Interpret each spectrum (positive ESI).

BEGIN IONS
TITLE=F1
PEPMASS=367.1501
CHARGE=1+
118.0658 8 C8H8N+
130.0641 23
132.0816 21 C9H10N+
144.0811 38 C10H10N+
145.0808 7
146.0605 65 C9H8NO+
148.0589 8
156.0815 30 C11H10N+
168.0833 9
170.0604 13 C11H8NO+
172.0605 8 C7H10NO4+
183.0912 14 C12H11N2+
188.0710 100 C11H10NO2+
189.0771 8
216.1248 8
218.0655 11 C8H12NO6+
220.0809 8 C8H14NO6+
229.0973 28 C13H13N2O2+
258.1159 9
276.1221 12 C15H18NO4+ loss of C2H5NO3
303.1323 12 C16H19N2O4+ loss of CH2O2 + H2O
332.1149 22
END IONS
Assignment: C17H22N2O7, [M+H]+: 1-beta-D-Glucopyranosyl-L-tryptophan or an isomer (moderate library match). NC(Cc1cn(C2OC(CO)C(O)C(O)C2O)c2ccccc12)C(=O)O. RT 52 s.

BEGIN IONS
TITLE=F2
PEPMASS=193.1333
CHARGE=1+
95.0491 11 C6H7O+ loss of C5H10N2
105.0342 100 C7H5O+ loss of C4H12N2
107.0385 5
135.0429 8
176.1054 16
END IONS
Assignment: C11H17N2O+; most likely C11H16N2O as [M+H]+. No structure assigned. RT 55 s.
Chance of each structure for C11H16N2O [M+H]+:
  Aminobutyl benzamide, NCCCCNC(=O)c1ccccc1: 28%
  something else: 72%

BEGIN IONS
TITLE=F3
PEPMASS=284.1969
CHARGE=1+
79.0544 3
81.0453 28 C4H5N2+
95.0607 27 C5H7N2+
105.0720 7
107.0611 29 C6H7N2+
124.0866 97 C6H10N3+
125.0704 73 C6H9N2O+
126.0740 5
142.0975 77 C6H12N3O+
143.1018 5
152.0546 4
248.1752 23 C14H22N3O+ loss of 2 H2O
266.1442 5
266.1871 100 C14H24N3O2+ loss of H2O
267.1891 12
284.1973 25 C14H26N3O3+ precursor
END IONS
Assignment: Ion formula C14H26N3O3+; adduct and structure open. RT 56 s.

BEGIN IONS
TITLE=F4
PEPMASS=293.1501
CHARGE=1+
119.0487 12 C8H7O+
120.0838 3
130.0856 5 C6H12NO2+
147.0444 100 C9H7O2+
147.1201 3
148.0450 10
END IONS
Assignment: C15H21N2O4+; most likely C15H20N2O4 as [M+H]+. No structure assigned. RT 60 s.
Chance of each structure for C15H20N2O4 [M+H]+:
  NC(CCCCNC(=O)C=Cc1ccc(O)cc1)C(=O)O (in silico): 14%
  something else: 86%

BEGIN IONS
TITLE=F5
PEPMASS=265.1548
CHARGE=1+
117.0336 16 C8H5O+
118.0379 3
137.0596 15
145.0284 97 C9H5O2+
146.0317 10
149.0596 24 C9H9O2+ from *C=Cc1ccc(O)c(OC)c1
177.0547 100 C10H9O3+ feruloyl acylium
178.0576 9
END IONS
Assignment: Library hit: Feruloylputrescine; C14H20N2O3; [M+H]+; COc1cc(C=CC(=O)NCCCCN)ccc1O. RT 67 s.

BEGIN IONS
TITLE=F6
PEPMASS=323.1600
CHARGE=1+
102.0559 4
104.0527 16
130.0508 6 C5H8NO3+
135.0418 4
144.0810 100 C10H10N+
145.0840 10
146.0611 5
147.0446 14 C9H7O2+
148.0597 5 C5H10NO4+
156.0809 6 C11H10N+
163.0382 22 C9H7O3+
165.0534 5
174.0790 5
276.1197 5
305.1503 4
END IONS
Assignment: C16H23N2O5+; most likely C16H22N2O5 as [M+H]+. No structure assigned. RT 69 s.
Chance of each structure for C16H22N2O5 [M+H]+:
  OCC1OC(O)C(NCCc2c[nH]c3ccccc23)C(O)C1O (in silico): 9%
  O=CC(NCCc1c[nH]c2ccccc12)C(O)C(O)C(O)CO (in silico): 3%
  OCC1OC(NCCc2c[nH]c3ccccc23)C(O)C(O)C1O (in silico): 3%
  something else: 85%

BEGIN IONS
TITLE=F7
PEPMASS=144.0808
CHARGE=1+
77.0404 3
90.0484 5
91.0548 14 C7H7+ loss of C3H3N
95.0492 3
103.0548 5 C8H7+ loss of C2H3N
105.0454 3
115.0547 58 C9H7+ loss of CH3N
116.0574 10
117.0600 44
118.0649 7
126.0456 4
127.0536 8 C10H7+ loss of NH3
128.0525 8
129.0574 6 C9H7N+•
142.0646 14
144.0803 100 C10H10N+ precursor
END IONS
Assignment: Ion formula C10H10N+; adduct and structure open. Likely class: Indoles and derivatives. RT 75 s.

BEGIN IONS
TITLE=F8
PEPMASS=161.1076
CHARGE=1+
91.0554 6
115.0543 17 C9H7+ loss of CH6N2
116.0589 3
117.0687 21
118.0646 3
128.0515 4
142.0646 3
143.0731 44 C10H9N+•
144.0807 100 C10H10N+ loss of NH3
145.0836 12
155.0602 15
END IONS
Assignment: Ion formula C10H13N2+; adduct and structure open. Likely class: Indoles and derivatives. RT 77 s.

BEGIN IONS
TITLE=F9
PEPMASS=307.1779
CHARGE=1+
128.1201 13
129.1024 4 C6H13N2O+
135.0454 9
137.0629 4
163.0389 100 C9H7O3+
164.0431 14
233.1299 6
234.1105 14 C11H14N4O2+•
307.1741 8 C15H23N4O3+ precursor
END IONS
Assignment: C15H23N4O3+; most likely C15H22N4O3 as [M+H]+. No structure assigned. RT 164 s.
Chance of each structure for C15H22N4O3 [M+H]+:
  CNC(=N)NCCCCNC(=O)C=Cc1ccc(O)c(O)c1 (in silico): 12%
  CN(CCCCNC(=O)C=Cc1ccc(O)c(O)c1)C(=N)N (in silico): 5%
  something else: 83%

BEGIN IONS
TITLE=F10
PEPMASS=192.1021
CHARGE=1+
106.0646 7 C7H8N+ loss of C4H6O2
107.0734 12 C7H9N+•
108.0802 17 C7H10N+ loss of C4H4O2
122.0607 2
131.0752 2
134.0608 33 C8H8NO+ loss of C3H6O
135.0641 3
148.0742 4
149.0831 30 C9H11NO+•
150.0912 61 C9H12NO+ loss of C2H2O
151.0942 3
174.0904 4 C11H12NO+ loss of H2O
181.0733 5
192.1020 100 C11H14NO2+ precursor
END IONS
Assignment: Ion formula C11H14NO2+; adduct and structure open. Likely class: Pyridines and derivatives. RT 165 s.

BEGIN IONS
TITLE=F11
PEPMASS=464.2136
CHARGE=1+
85.0287 42 C4H5O2+
97.0295 24
105.0709 25
109.0299 12
127.0398 51 C6H7O3+
145.0487 100 C6H9O4+
147.0454 23
163.0627 28 C9H9NO2+•
171.0488 8
189.0912 8 C12H13O2+
243.0677 32 C17H9NO+•
279.0406 18
380.2186 10
END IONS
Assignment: Ion formula C20H34NO11+; adduct and structure open. Likely class: Organooxygen compounds. RT 189 s.

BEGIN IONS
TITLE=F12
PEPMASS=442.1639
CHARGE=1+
76.0228 13
91.0548 52 C7H7+
92.0564 11
105.0698 73 C8H9+
106.0737 7
116.0144 9
117.0703 56 C9H9+
130.0504 17 C5H8NO3+
135.0820 7
142.0326 7 C6H8NOS+
144.0129 11 CH6NO7+
147.0464 6
162.0227 69 C5H8NO3S+
163.0224 10
179.0481 100
193.0690 11
210.0993 5
233.0559 41 C11H9N2O4+
245.0578 8 C9H13N2O4S+
308.0921 12
309.0909 5 C14H17N2O4S+
313.1237 5
END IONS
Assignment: C19H28N3O7S+; most likely C19H27N3O7S as [M+H]+. No structure assigned. RT 189 s.
Chance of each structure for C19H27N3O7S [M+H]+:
  NC(CCC(=O)NC(CSC(CCO)c1ccccc1)C(=O)NCC(=O)O)C(=O)O (in silico): 20%
  something else: 80%

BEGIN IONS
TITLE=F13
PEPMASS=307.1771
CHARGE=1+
70.0664 4
110.0702 5
117.0303 5 C3H5N2O3+
120.0835 4
137.0609 5
145.0291 31 C9H5O2+
149.0599 6 C9H9O2+
177.0553 100 C10H9O3+
178.0565 13
248.1308 7
END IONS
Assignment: Formula C15H22N4O3, ion [M+H]+. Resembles Feruloyl agmatine (COc1cc(C=CC(=O)NCCCCN=C(N)N)ccc1O) but not peak for peak; possibly an isomer. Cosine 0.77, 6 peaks. RT 192 s.

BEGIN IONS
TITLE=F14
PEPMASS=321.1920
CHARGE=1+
117.0329 5 C8H5O+
128.1185 4 C6H14N3+
129.1031 3 C6H13N2O+
145.0275 35 C9H5O2+
177.0546 100 C10H9O3+
178.0584 10
248.1278 11 C14H18NO3+ loss of C2H7N3
321.1916 6 C16H25N4O3+ precursor
END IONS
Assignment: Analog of Feruloyl agmatine (COc1cc(C=CC(=O)NCCCCN=C(N)N)ccc1O); mass difference +14.0157, +CH2. That gives C16H24N4O3 ([M+H]+). Likely change: one more CH2 (methylated form or homolog). Treat the relationship as a lead only. RT 201 s.

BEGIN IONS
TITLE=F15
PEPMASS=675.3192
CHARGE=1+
72.0819 12
148.0605 19 C5H10NO4+
159.1130 19 C7H15N2O2+
183.0777 11
187.1075 17 C8H15N2O3+
201.0868 31 C8H13N2O4+
201.1226 19 C9H17N2O3+
229.1171 29
247.1281 18 C10H19N2O5+
254.1487 31
272.1609 31 C12H22N3O4+
282.1439 83 C13H20N3O4+
283.1491 11
300.1552 100 C13H22N3O5+
301.1580 17
316.1507 28 C13H22N3O6+
411.1888 8
429.1982 81
430.2011 16
528.2635 13
629.2033 24
673.1932 19
END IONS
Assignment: C28H47N6O13+; most likely C28H46N6O13 as [M+H]+. No structure assigned. RT 203 s.
Chance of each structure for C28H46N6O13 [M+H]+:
  CC(=O)NC(C)C(=O)NC(CO)C(=O)NC(C(=O)NC(CCC(=O)O)C(=O)NC(C(=O)NC(CCC(=O)O)C(=O)O)C(C)C)C(C)C (in silico): 15%
  something else: 85%

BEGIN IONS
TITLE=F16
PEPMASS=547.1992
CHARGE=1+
137.0952 3
185.0422 6 C6H10NaO5+
223.0944 100 C10H16NaO4+
224.0977 11
383.1328 55 C16H24NaO9+
384.1369 11
385.0868 5
385.1474 93 C16H26NaO9+
386.1504 18
387.1518 3
545.1851 18
547.1974 31 C22H36NaO14+ precursor
END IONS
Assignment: C22H36NaO14+; most likely C22H36O14 as [M+Na]+. No structure assigned. RT 203 s.

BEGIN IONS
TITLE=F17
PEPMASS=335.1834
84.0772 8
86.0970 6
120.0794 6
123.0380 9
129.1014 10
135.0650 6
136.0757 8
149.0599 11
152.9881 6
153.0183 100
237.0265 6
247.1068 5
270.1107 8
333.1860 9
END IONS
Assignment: Unknown. RT 210 s.

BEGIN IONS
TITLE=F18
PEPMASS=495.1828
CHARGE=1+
120.0816 3
147.1151 3
177.0516 10 C8H10NaO3+
229.1191 13 C13H18NaO2+
235.1075 8
245.0645 9
247.1302 4
287.0381 7
289.0523 100 C9H14NaO9+
290.0556 10
451.1937 6 C21H32NaO9+ loss of CO2
452.2033 3
495.1830 39 C22H32NaO11+ precursor
END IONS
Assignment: C22H32NaO11+; most likely C22H32O11 as [M+Na]+. No structure assigned. RT 218 s.

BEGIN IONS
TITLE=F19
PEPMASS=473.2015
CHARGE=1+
85.0291 7 C4H5O2+
85.0659 8
86.0975 10
95.0855 66 C7H11+
113.0584 17
119.0862 14 C9H11+
121.1008 10 C9H13+
123.0801 82 C8H11O+
124.0840 8
127.0379 13
135.1181 31
147.1173 15 C11H15+
149.0960 55 C10H13O+
150.0992 11
151.1473 12 C11H19+
161.1313 23
165.1270 16 C11H17O+
179.1411 16
189.1267 30 C13H17O+
199.1779 11
207.1373 100 C13H19O2+
208.1409 20
END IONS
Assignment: Ion formula C22H33O11+; adduct and structure open. RT 223 s.

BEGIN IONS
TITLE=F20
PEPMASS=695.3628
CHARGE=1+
145.0466 1
197.1288 2 C10H17N2O2+
221.1292 2 C12H17N2O2+
222.1120 27 C12H16NO3+
223.1106 3
224.1166 2
293.1851 14 C16H25N2O3+
294.1897 2
373.1887 1
377.0185 3
419.0338 2
457.2259 3
506.1859 2
516.2425 2
531.3146 2
532.3242 1
631.0911 3
649.1098 2
650.1097 2
695.3626 100 C37H51N4O9+ precursor
END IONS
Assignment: C37H51N4O9+; most likely C37H50N4O9 as [M+H]+. No structure assigned. Likely class: Phenols. RT 225 s.
Chance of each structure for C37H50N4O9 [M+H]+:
  NCCCN(CCCCN(CCCNC(=O)CCc1ccc(O)c(O)c1)C(=O)CCc1ccc(O)c(O)c1)C(=O)CCc1ccc(O)c(O)c1: 19%
  O=C(CCc1ccc(O)c(O)c1)NCCCNCCCCN(CCCNC(=O)CCc1ccc(O)c(O)c1)C(=O)CCc1ccc(O)c(O)c1 (in silico): 19%
  something else: 62%

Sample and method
Source given for the study: food metagenome
Acquired on: maXis
Preparation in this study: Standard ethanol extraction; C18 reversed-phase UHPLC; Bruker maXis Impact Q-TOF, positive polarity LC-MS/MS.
Extract: ethanol
Material: tomato
Method: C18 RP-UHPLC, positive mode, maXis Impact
Treatment: raw
Dataset: GFOP - Food - Plate12 fruit vegetable
Keywords: Global FoodOmics, food, fruit, vegetable, GFOP, metabolome
Accession: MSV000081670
